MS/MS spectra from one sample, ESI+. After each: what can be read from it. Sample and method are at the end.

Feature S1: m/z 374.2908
120.065   1000 <C4H10NO3+>; 74.060   688 <C3H8NO+>; 102.055   650 <C4H8NO2+>; 69.070   42 <C5H9+>; 83.086   39; 84.044   38; 97.101   34; 121.101   34
Assignment: Likely formula C20H39NO5 ([M+H]+, ion C20H40NO5+). Likely class: Carboxylic acids and derivatives. Estimated probability 0.96. tR 10.3 min.
Candidates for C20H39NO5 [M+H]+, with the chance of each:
- CC(O)C(NC(=O)CCCCCCCCCCCCCCCO)C(=O)O (in silico): 5%
- CCCCCCC(O)CCCCCCCCC(=O)NC(C(=O)O)C(C)O (in silico): 5%
- CCCCCCCCCCCCCCC(O)C(=O)NC(C(=O)O)C(C)O (in silico): 3%
- not listed: 87%

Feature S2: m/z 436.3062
136.076   1000 <C8H10NO+>; 182.081   729 <C9H12NO3+>; 165.055   569 <C9H9O3+>; 147.044   89 <C9H7O2+>; 123.044   71 <C7H7O2+>; 119.049   70 <C8H7O+>; 162.055   47 <C9H8NO2+>
Assignment: Likely formula C25H41NO5 ([M+H]+, ion C25H42NO5+). Likely class: Carboxylic acids and derivatives. Estimated probability 0.99. tR 10.4 min.

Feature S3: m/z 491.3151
256.263   1000 <C16H34NO+>; 179.037   330 <C6H11O4S+>; 133.032   208 <C5H9O2S+>; 177.033   118; 388.288   113 <C21H42NO3S+>; 87.026   113 <C4H7S+>; 115.021   109 <C5H7OS+>; 74.006   107 <C2H4NS+>; 398.272   95 <C22H40NO3S+>; 150.058   84 <C5H12NO2S+>; 107.016   81 <C3H7O2S+>; 114.037   70 <C5H8NS+>; 132.048   66 <C5H10NOS+>; 160.043   66 <C6H10NO2S+>
Assignment: Likely formula C24H46N2O6S ([M+H]+, ion C24H47N2O6S+). Likely class: Carboxylic acids and derivatives. Estimated probability 0.92. tR 10.4 min.
Candidates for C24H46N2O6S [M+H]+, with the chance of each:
- CCCCCCCCCCCCCCCC(=O)NC(CSCC(O)CO)C(=O)NCC(=O)O (in silico): 21%
- not listed: 79%

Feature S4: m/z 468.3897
89.060   1000; 133.086   533; 283.176   337 <C12H27O7+>; 71.085   167 <C5H11+>; 177.112   133; 85.101   104 <C6H13+>; 451.363   75 <C24H51O7+>; 327.290   69; 239.149   54 <C10H23O6+>; 195.123   43 <C8H19O5+>; 87.044   37; 69.070   37
Assignment: Likely formula C24H50O7 ([M+NH4]+, ion C24H54NO7+). Likely class: Organooxygen compounds. Estimated probability 0.97. tR 10.6 min.
Candidates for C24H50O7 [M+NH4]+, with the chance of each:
- Hexaethylene glycol monododecyl ether, CCCCCCCCCCCCOCCOCCOCCOCCOCCOCCO: 56%
- not listed: 44%

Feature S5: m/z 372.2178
137.084   1000 <C8H11NO+•>; 242.118   738 <C15H16NO2+>; 316.155   569 <C18H22NO4+>; 284.129   493 <C17H18NO3+>; 176.107   388 <C11H14NO+>; 134.060   271 <C8H8NO+>; 372.217   224 <C22H30NO4+ precursor>; 159.081   201 <C11H11O+>; 162.055   129 <C9H8NO2+>; 136.076   127 <C8H10NO+>; 108.044   121 <C6H6NO+>; 298.181   110 <C19H24NO2+>; 218.118   95 <C13H16NO2+>; 194.081   90 <C10H12NO3+>
Assignment: Composition C22H30NO4+; not identified further. Estimated probability 1.00. tR 10.6 min.

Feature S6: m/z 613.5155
115.086   1000 <C5H11N2O+>; 351.302   193 <C21H39N2O2+>; 613.517   159 <C35H69N2O6+ precursor>; 323.271   134 <C19H35N2O2+>; 157.122   109 <C9H17O2+>; 116.070   101 <C5H10NO2+>; 369.313   93 <C21H41N2O3+>; 341.281   76 <C19H37N2O3+>; 352.285   64 <C21H38NO3+>; 89.060   54; 333.292   53; 99.080   49 <C6H11O+>; 324.255   48; 81.070   39
Assignment: Likely formula C35H68N2O6 ([M+H]+, ion C35H69N2O6+). Likely class: Carboxylic acids and derivatives. Estimated probability 0.95. tR 10.6 min.
Candidates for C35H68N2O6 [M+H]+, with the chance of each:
- CCCCCCCCCCCCCC(O)CC(=O)OC(CCCCCCCCCCC)CC(=O)NC(CCCN)C(=O)O (in silico): 20%
- not listed: 80%

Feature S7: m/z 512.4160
89.060   1000 <C4H9O2+>; 133.086   627 <C6H13O3+>; 327.201   385 <C14H31O8+>; 177.112   113 <C8H17O4+>; 71.086   107 <C5H11+>; 85.101   84 <C6H13+>; 283.175   53 <C12H27O7+>; 87.044   48 <C4H7O2+>; 239.149   43 <C10H23O6+>; 221.139   38 <C10H21O5+>; 117.091   31 <C6H13O2+>; 495.388   31 <C26H55O8+>
Assignment: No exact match. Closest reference: Polidocanol, CCCCCCCCCCCCOCCOCCOCCOCCOCCOCCOCCOCCOCCO ([M+NH4]+ 600.4681), shifted by -88.0524 (-C4H8O2). Formula C26H54O8, [M+NH4]+. The formula is firmer than the structure. tR 10.6 min.

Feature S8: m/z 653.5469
115.086   1000 <C5H11N2O+>; 323.270   162 <C19H35N2O2+>; 324.271   153; 116.090   147; 116.070   108 <C5H10NO2+>; 342.283   100; 341.280   91 <C19H37N2O3+>; 325.257   56; 352.302   46; 306.263   41 <C16H36NO4+>; 305.259   39; 126.031   38; 351.301   34; 159.076   30
Assignment: Likely formula C38H72N2O6 ([M+H]+, ion C38H73N2O6+). Likely class: Carboxylic acids and derivatives. Estimated probability 0.92. tR 10.8 min.
Candidates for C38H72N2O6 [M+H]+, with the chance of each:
- CCCCCCCCCCCC(CC(=O)NC(CCCN)C(=O)O)OC(=O)CC(O)CCCCCCCC1CC1CCCCCC (in silico): 10%
- CCCCCCCCCCCC(CC(=O)NC(CCCN)C(=O)O)OC(=O)C(O)CCCCCCCCC1CC1CCCCCC (in silico): 5%
- not listed: 85%

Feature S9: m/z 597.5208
115.086   1000 <C5H11N2O+>; 351.300   308 <C21H39N2O2+>; 369.311   207 <C21H41N2O3+>; 597.520   159 <C35H69N2O5+ precursor>; 116.070   97 <C5H10NO2+>; 352.284   96 <C21H38NO3+>; 333.290   89; 323.270   45 <C19H35N2O2+>; 343.296   40; 387.322   33; 237.221   32; 141.066   30
Assignment: Likely formula C35H68N2O5 ([M+H]+, ion C35H69N2O5+). Likely class: Carboxylic acids and derivatives. Estimated probability 0.99. tR 10.8 min.
Candidates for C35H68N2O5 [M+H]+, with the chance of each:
- CCCCCCCCCCCCCC(=O)OC(CCCCCCCCCCCCC)CC(=O)NC(CCCN)C(=O)O (in silico): 16%
- not listed: 84%

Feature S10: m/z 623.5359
115.086   1000 <C5H11N2O+>; 351.300   173 <C21H39N2O2+>; 623.534   163 <C37H71N2O5+ precursor>; 349.285   145 <C21H37N2O2+>; 369.311   129 <C21H41N2O3+>; 116.070   94 <C5H10NO2+>; 367.295   89 <C21H39N2O3+>; 352.284   56 <C21H38NO3+>; 333.290   47 <C21H37N2O+>; 350.268   45 <C21H36NO3+>; 331.274   30
Assignment: Best ion formula, uncertain: C37H71N2O5+. Estimated probability 0.51. tR 10.8 min.

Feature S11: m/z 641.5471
115.086   1000 <C5H11N2O+>; 351.300   330 <C21H39N2O2+>; 641.546   198 <C37H73N2O6+ precursor>; 369.311   173 <C21H41N2O3+>; 352.284   136 <C21H38NO3+>; 116.070   115 <C5H10NO2+>; 333.290   77 <C21H37N2O+>; 159.076   34; 133.097   31
Assignment: Likely formula C37H72N2O6 ([M+H]+, ion C37H73N2O6+). Likely class: Carboxylic acids and derivatives. Estimated probability 0.96. tR 10.8 min.
Candidates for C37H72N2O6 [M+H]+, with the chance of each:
- CCCCCCCCCCCCCC(O)CC(=O)OC(CCCCCCCCCCCCC)CC(=O)NC(CCCN)C(=O)O (in silico): 12%
- CC(C)CCCCCCCCCCC(O)CC(=O)OC(CCCCCCCCCCC(C)C)CC(=O)NC(CCCN)C(=O)O (in silico): 5%
- not listed: 83%

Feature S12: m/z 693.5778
115.087   1000 <C5H11N2O+>; 377.317   306 <C23H41N2O2+>; 693.578   198 <C41H77N2O6+ precursor>; 395.328   185 <C23H43N2O3+>; 378.301   136 <C23H40NO3+>; 116.071   126 <C5H10NO2+>; 359.306   80 <C23H39N2O+>; 159.077   34; 552.506   33; 133.098   31
Assignment: Likely formula C41H76N2O6 ([M+H]+, ion C41H77N2O6+). Estimated probability 0.91. tR 10.8 min.

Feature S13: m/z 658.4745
89.060   1000 <C4H9O2+>; 133.086   576 <C6H13O3+>; 103.039   362 <C4H7O3+>; 137.069   256; 87.044   146 <C4H7O2+>; 90.063   134; 177.113   132 <C8H17O4+>; 460.286   126; 134.090   117; 459.283   88; 85.101   73 <C6H13+>; 117.091   52 <C6H13O2+>; 104.042   46; 131.070   45 <C6H11O3+>
Assignment: Composition C32H68NO12+; not identified further. Likely class: Carboxylic acids and derivatives. Estimated probability 0.99. tR 10.8 min.

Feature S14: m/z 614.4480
89.060   1000 <C4H9O2+>; 133.086   622 <C6H13O3+>; 103.039   403 <C4H7O3+>; 415.254   252 <C18H39O10+>; 177.112   159 <C8H17O4+>; 87.044   123 <C4H7O2+>; 85.101   85 <C6H13+>; 117.091   61 <C6H13O2+>; 103.075   46; 221.139   41 <C10H21O5+>; 131.070   38 <C6H11O3+>; 597.449   34; 147.065   33 <C6H11O4+>
Assignment: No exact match. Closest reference: Polidocanol, CCCCCCCCCCCCOCCOCCOCCOCCOCCOCCOCCOCCOCCO ([M+NH4]+ 600.4681), shifted by +13.9793 (+O -H2). That gives C30H60O11 ([M+NH4]+). The scaffold is a hypothesis. tR 10.8 min.

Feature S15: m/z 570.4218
89.060   1000 <C4H9O2+>; 133.086   584 <C6H13O3+>; 103.039   449 <C4H7O3+>; 371.228   262 <C16H35O9+>; 177.112   159 <C8H17O4+>; 87.044   123 <C4H7O2+>; 85.101   113 <C6H13+>; 103.075   65 <C5H11O2+>; 117.091   55 <C6H13O2+>; 131.070   39; 73.065   38; 553.424   38; 221.139   37; 147.065   34
Assignment: Likely formula C28H56O10 ([M+NH4]+, ion C28H60NO10+). Likely class: Carboxylic acids and derivatives. Estimated probability 0.95. tR 10.8 min.
Candidates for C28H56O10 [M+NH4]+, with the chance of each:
- CCCCCCCCCCCCOC(=O)COCCOCCOCCOCCOCCOCCOCCO (in silico): 12%
- CCCCCCCCCCCCOCCOCCOCCOCCOCCOCCOCCOCC(=O)O: 5%
- not listed: 83%

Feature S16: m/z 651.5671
115.086   1000 <C5H11N2O+>; 352.303   210; 351.301   200 <C21H39N2O2+>; 370.315   149; 116.090   148; 369.312   117 <C21H41N2O3+>; 116.070   106 <C5H10NO2+>; 353.288   66; 334.294   55 <C18H40NO4+>; 333.291   48 <C21H37N2O+>; 89.059   40; 634.559   30; 133.086   30
Assignment: Likely formula C39H74N2O5 ([M+H]+, ion C39H75N2O5+). Likely class: Carboxylic acids and derivatives. Estimated probability 0.94. tR 10.9 min.
Candidates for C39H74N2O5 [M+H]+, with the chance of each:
- CCCCCCCCC=CCCCCCCCC(=O)OC(CCCCCCCCCCCCC)CC(=O)NC(CCCN)C(=O)O (in silico): 9%
- CCCCCCCCC=CCCCCCCCC(=O)OC(CCCCCCCC)CCCCCCC(=O)NC(CCCN)C(=O)O: 7%
- not listed: 84%

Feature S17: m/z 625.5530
115.086   1000 <C5H11N2O+>; 351.301   378 <C21H39N2O2+>; 625.551   258 <C37H73N2O5+ precursor>; 369.311   237 <C21H41N2O3+>; 352.285   106 <C21H38NO3+>; 333.290   99 <C21H37N2O+>; 116.070   92 <C5H10NO2+>; 371.327   41 <C21H43N2O3+>; 237.221   39; 387.322   36; 607.541   33
Assignment: Composition C37H73N2O5+; not identified further. Likely class: Carboxylic acids and derivatives. Estimated probability 1.00. tR 10.9 min.

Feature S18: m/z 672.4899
89.060   1000 <C4H9O2+>; 133.086   648 <C6H13O3+>; 103.039   260 <C4H7O3+>; 459.280   244 <C20H43O11+>; 177.112   155 <C8H17O4+>; 87.044   141 <C4H7O2+>; 473.259   59 <C20H41O12+>; 131.070   44 <C6H11O3+>; 221.139   44 <C10H21O5+>
Assignment: Likely formula C33H66O12 ([M+NH4]+, ion C33H70NO12+). Estimated probability 0.98. tR 11.0 min.
Candidates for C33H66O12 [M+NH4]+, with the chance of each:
- CCCCCCCCCCCCC(=O)OCCOCCOCCOCCOCCOCCOCCOCCOCCOCCO (in silico): 9%
- CCCCCCCCCCCCCOC(=O)COCCOCCOCCOCCOCCOCCOCCOCCOCCO (in silico): 4%
- not listed: 87%

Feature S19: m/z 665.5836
115.086   1000 <C5H11N2O+>; 351.300   365 <C21H39N2O2+>; 665.582   312 <C40H77N2O5+ precursor>; 369.311   244 <C21H41N2O3+>; 352.285   115 <C21H38NO3+>; 116.070   100 <C5H10NO2+>; 333.290   96 <C21H37N2O+>; 411.359   41 <C24H47N2O3+>; 387.322   39; 237.221   35
Assignment: Composition C40H77N2O5+; not identified further. Likely class: Carboxylic acids and derivatives. Estimated probability 0.94. tR 11.1 min.

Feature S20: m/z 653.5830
115.087   1000 <C5H11N2O+>; 308.295   383 <C20H38NO+>; 351.301   367 <C21H39N2O2+>; 326.306   277 <C20H40NO2+>; 369.312   235 <C21H41N2O3+>; 653.582   198 <C39H77N2O5+ precursor>; 155.118   187 <C8H15N2O+>; 336.290   151 <C21H38NO2+>; 352.285   116 <C21H38NO3+>; 116.071   106 <C5H10NO2+>; 237.222   104 <C16H29O+>; 354.301   91 <C21H40NO3+>; 333.291   78 <C21H37N2O+>; 508.410   61
Assignment: Best ion formula, uncertain: C39H77N2O5+. Likely class: Carboxylic acids and derivatives. Estimated probability 0.83. tR 11.2 min.
Candidates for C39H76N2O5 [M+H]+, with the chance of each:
- CCCCCCCCCCCCCCCCCC(=O)OC(CCCCCCCC)CCCCCCC(=O)NC(CCCN)C(=O)O: 20%
- 5-amino-2-(9-decanoyloxytetracosanoylamino)pentanoic acid, CCCCCCCCCCCCCCCC(CCCCCCCC(=O)NC(CCCN)C(=O)O)OC(=O)CCCCCCCCC: 3%
- not listed: 77%

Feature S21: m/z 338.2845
338.284   1000 <C24H36N+ precursor>; 134.096   559 <C9H12N+>; 267.198   110 <C19H25N+•>; 69.070   24 <C5H9+>; 83.085   17
Assignment: Composition C24H36N+; not identified further. Likely class: Benzene and substituted derivatives. Estimated probability 1.00. tR 11.9 min.

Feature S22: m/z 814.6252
89.060   1000 <C4H9O2+>; 133.087   806 <C6H13O3+>; 177.114   219 <C11H15NO+•>; 97.102   197 <C7H13+>; 95.086   161 <C7H11+>; 87.045   160 <C4H7O2+>; 117.092   138 <C6H13O2+>; 111.118   129 <C8H15+>; 797.601   103 <C42H85O13+>; 109.102   96 <C8H13+>; 339.328   94; 311.130   58; 221.140   57; 383.354   54 <C24H47O3+>
Assignment: Composition C42H88NO13+; not identified further. Likely class: Organooxygen compounds. Estimated probability 0.97. tR 12.1 min.

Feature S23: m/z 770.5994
89.060   1000 <C4H9O2+>; 133.086   764 <C6H13O3+>; 97.101   200 <C7H13+>; 177.112   183 <C8H17O4+>; 109.101   157 <C8H13+>; 95.086   152 <C7H11+>; 87.044   139 <C4H7O2+>; 117.091   127 <C6H13O2+>; 111.117   120 <C8H15+>; 753.579   116; 537.492   99; 503.312   84; 265.164   79 <C12H25O6+>; 415.259   78
Assignment: Likely formula C40H80O12 ([M+NH4]+, ion C40H84NO12+). Likely class: Organooxygen compounds. Estimated probability 0.94. tR 12.1 min.
Candidates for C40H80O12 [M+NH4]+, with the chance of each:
- CCCCCCCCC=CCCCCCCCCOCCOCCOCCOCCOCCOCCOCCOCCOCCOCCOCCO (in silico): 20%
- not listed: 80%

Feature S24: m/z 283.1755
89.060   1000 <C4H9O2+>; 133.087   157 <C6H13O3+>; 166.062   53
Assignment: Composition C12H27O7+; not identified further. May be an in-source fragment. Estimated probability 0.92. tR 13.1 min.

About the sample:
Source: Burkholderia
MS platform: Orbitrap ID-X
Extract: methanol pellet extraction
Method: Orbitrap ID-X LC-MS/MS
Medium: 2S4G
Dataset: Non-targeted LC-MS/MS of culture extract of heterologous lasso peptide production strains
